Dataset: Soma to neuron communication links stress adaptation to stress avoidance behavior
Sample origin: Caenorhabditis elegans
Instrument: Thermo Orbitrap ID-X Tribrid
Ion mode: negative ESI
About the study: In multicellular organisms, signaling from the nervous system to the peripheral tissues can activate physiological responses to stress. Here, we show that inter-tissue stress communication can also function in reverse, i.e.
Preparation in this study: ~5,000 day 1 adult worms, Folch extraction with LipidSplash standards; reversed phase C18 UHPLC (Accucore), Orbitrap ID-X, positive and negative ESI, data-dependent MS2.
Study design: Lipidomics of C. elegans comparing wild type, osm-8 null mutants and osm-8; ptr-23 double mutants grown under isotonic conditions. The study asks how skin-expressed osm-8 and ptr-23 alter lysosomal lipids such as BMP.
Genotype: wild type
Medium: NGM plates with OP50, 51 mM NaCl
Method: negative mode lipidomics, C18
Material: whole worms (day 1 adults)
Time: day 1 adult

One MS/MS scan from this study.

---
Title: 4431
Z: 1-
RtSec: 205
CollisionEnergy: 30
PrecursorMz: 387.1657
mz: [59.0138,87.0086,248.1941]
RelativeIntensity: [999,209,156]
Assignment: The ion is C18H27O9-. Estimated probability 0.95.
Peaks:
- 59.0138 C2H3O2-
- 87.0086 C3H3O3-
